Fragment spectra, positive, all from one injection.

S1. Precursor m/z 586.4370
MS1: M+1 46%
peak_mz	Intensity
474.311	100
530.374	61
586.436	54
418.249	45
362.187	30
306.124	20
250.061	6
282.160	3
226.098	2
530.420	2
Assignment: Ion C36H61NO3P+, likely [M+H]+ of C36H60NO3P; structure open. Likely class: Benzene and substituted derivatives. It comes off at 97 s. Collision energy 35.
Candidates for C36H60NO3P [M+H]+, with the chance of each: CCCCN(CCCC)P(=O)(Oc1ccc(C(C)(C)C)cc1C(C)(C)C)Oc1ccc(C(C)(C)C)cc1C(C)(C)C (in silico) (0.11); CC(C)(C)c1cc(C(C)(C)C)c(OP(N)(=O)Oc2c(C(C)(C)C)cc(C(C)(C)C)cc2C(C)(C)C)c(C(C)(C)C)c1 (in silico) (0.03); other (0.86)
Annotated peaks: m/z 250.061 C12H13NO3P+; m/z 306.124 C16H21NO3P+; m/z 362.187 C20H29NO3P+; m/z 418.249 C24H37NO3P+; m/z 474.311 C28H45NO3P+; m/z 530.374 C32H53NO3P+ loss of C4H8; m/z 586.436 precursor

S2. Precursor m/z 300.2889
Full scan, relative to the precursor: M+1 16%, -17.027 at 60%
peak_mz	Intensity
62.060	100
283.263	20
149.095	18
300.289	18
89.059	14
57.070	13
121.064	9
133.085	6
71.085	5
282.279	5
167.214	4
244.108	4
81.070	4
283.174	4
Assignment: N-acylethanolamine; NAE 16:0; C18H37NO2; [M+H]+. Branching and the place of the chain on the backbone are not determined. It comes off at 106 s. Collision energy 35.
Annotated peaks: m/z 57.070 C4H9+; m/z 62.060 C2H8NO+; m/z 71.085 C5H11+; m/z 81.070 C6H9+; m/z 282.279 C18H36NO+ loss of H2O; m/z 283.263 C18H35O2+ loss of NH3; m/z 300.289 precursor

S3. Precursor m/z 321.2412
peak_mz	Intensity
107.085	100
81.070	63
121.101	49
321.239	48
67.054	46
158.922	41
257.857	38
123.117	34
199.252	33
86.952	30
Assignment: Ion formula C20H33O3+; adduct and structure open. It comes off at 104 s. Collision energy 35.
Annotated peaks: m/z 67.054 C5H7+; m/z 81.070 C6H9+; m/z 107.085 C8H11+; m/z 121.101 C9H13+; m/z 123.117 C9H15+; m/z 321.239 precursor

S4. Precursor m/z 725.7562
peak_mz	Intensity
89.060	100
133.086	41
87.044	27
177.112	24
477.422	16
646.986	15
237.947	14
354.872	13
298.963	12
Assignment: Not annotated. It comes off at 122 s. Collision energy 35.

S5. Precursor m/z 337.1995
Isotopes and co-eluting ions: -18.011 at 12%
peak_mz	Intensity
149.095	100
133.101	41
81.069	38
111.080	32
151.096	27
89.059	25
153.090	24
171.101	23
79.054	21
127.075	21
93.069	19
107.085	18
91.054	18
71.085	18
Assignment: Ion C19H29O5+, likely [M+H]+ of C19H28O5; structure open. It comes off at 104 s. Collision energy 35.
Candidates for C19H28O5 [M+H]+, with the chance of each: COC(=O)CC1CCC2(CC1)OOC1(O2)C2CC3CC(C2)CC1C3 (0.11); other (0.89)
Annotated peaks: m/z 71.085 C5H11+; m/z 79.054 C6H7+; m/z 81.069 C6H9+; m/z 91.054 C7H7+; m/z 93.069 C7H9+; m/z 107.085 C8H11+; m/z 111.080 C7H11O+; m/z 127.075 C7H11O2+; m/z 133.101 C10H13+; m/z 149.095 C10H13O+; m/z 151.096 C6H15O4+; m/z 153.090 C9H13O2+; m/z 171.101 C9H15O3+

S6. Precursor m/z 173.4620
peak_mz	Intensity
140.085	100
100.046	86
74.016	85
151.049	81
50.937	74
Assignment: Not annotated. It comes off at 113 s. Collision energy 35.

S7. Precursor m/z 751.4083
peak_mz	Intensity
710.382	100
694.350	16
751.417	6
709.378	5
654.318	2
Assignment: Unassigned. It comes off at 103 s. Collision energy 35.

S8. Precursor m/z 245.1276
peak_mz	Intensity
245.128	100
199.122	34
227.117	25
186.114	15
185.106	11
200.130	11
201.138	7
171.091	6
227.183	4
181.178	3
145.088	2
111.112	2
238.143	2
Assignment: Ion C14H17N2O2+, likely [M+H]+ of C14H16N2O2; structure open. It comes off at 127 s. Collision energy 35.
Annotated peaks: m/z 171.091 C11H11N2+ loss of C3H6O2; m/z 185.106 C12H13N2+ loss of C2H4O2; m/z 186.114 C12H14N2+•; m/z 199.122 C13H15N2+ loss of CH2O2; m/z 200.130 C13H16N2+•; m/z 201.138 C13H17N2+ loss of CO2; m/z 227.117 C14H15N2O+ loss of H2O; m/z 245.128 precursor

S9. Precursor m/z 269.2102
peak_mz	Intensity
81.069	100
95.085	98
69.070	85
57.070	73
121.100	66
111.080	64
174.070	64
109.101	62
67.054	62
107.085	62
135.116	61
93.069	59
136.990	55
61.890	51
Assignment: Ion formula C16H29O3+; adduct and structure open. It comes off at 115 s. Collision energy 35.
Candidates for C16H28O3 [M+H]+, with the chance of each: oxacycloheptadecane-2,13-dione, O=C1CCCCCCCCCCC(=O)OCCCC1 (0.32); oxacycloheptadecane-2,14-dione, O=C1CCCCCCCCCCCC(=O)OCCC1 (0.06); oxacycloheptadecane-2,12-dione, O=C1CCCCCCCCCC(=O)OCCCCC1 (0.05); other (0.57)
Annotated peaks: m/z 57.070 C4H9+; m/z 67.054 C5H7+; m/z 69.070 C5H9+; m/z 81.069 C6H9+; m/z 93.069 C7H9+; m/z 95.085 C7H11+; m/z 107.085 C8H11+; m/z 109.101 C8H13+; m/z 111.080 C7H11O+; m/z 121.100 C9H13+; m/z 135.116 C10H15+

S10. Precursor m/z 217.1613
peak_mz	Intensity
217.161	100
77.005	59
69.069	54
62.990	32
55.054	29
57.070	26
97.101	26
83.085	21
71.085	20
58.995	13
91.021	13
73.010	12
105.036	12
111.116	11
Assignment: Ion C12H25OS+, likely [M+H]+ of C12H24OS; structure open. It comes off at 110 s. Collision energy 35.
Candidates for C12H24OS [M+H]+, with the chance of each: CCCCCCCCCCCC=S=O (in silico) (0.10); other (0.90)
Annotated peaks: m/z 55.054 C4H7+; m/z 57.070 C4H9+; m/z 58.995 C2H3S+; m/z 62.990 CH3OS+; m/z 69.069 C5H9+; m/z 71.085 C5H11+; m/z 73.010 C3H5S+; m/z 77.005 C2H5OS+; m/z 83.085 C6H11+; m/z 91.021 C3H7OS+; m/z 97.101 C7H13+; m/z 105.036 C4H9OS+; m/z 111.116 C8H15+; m/z 217.161 precursor

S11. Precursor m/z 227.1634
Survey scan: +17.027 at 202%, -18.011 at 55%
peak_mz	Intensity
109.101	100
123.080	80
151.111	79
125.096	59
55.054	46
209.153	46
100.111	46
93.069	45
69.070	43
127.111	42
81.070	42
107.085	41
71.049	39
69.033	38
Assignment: Ion C13H23O3+, likely [M+H]+ of C13H22O3; structure open. It comes off at 121 s. Collision energy 35.
Annotated peaks: m/z 55.054 C4H7+; m/z 69.033 C4H5O+; m/z 69.070 C5H9+; m/z 71.049 C4H7O+; m/z 81.070 C6H9+; m/z 93.069 C7H9+; m/z 107.085 C8H11+; m/z 109.101 C8H13+; m/z 123.080 C8H11O+; m/z 125.096 C8H13O+; m/z 127.111 C8H15O+; m/z 151.111 C10H15O+ loss of C3H8O2; m/z 209.153 C13H21O2+ loss of H2O

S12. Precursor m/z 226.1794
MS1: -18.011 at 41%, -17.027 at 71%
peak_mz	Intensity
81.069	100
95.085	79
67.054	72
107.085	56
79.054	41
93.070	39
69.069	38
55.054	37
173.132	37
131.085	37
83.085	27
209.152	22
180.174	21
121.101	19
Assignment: Ion formula C13H24NO2+; adduct and structure open. It comes off at 104 s. Collision energy 35.
Annotated peaks: m/z 55.054 C4H7+; m/z 67.054 C5H7+; m/z 69.069 C5H9+; m/z 79.054 C6H7+; m/z 81.069 C6H9+; m/z 83.085 C6H11+; m/z 93.070 C7H9+; m/z 95.085 C7H11+; m/z 107.085 C8H11+; m/z 121.101 C9H13+; m/z 131.085 C10H11+ loss of C3H13NO2; m/z 173.132 C13H17+ loss of 2 H2O + NH3; m/z 180.174 C12H22N+ loss of CH2O2; m/z 209.152 C13H21O2+ loss of NH3

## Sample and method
Organism or sample type: Homo sapiens
Mass spectrometer: Obitrap ID-X Tribrid
Run details: method: HILIC, positive ESI, metabolomics; material: tibial bone; decomposition stage: Skeletonised; time: 834 days post-mortem; clinical group: deceased body donor
Study: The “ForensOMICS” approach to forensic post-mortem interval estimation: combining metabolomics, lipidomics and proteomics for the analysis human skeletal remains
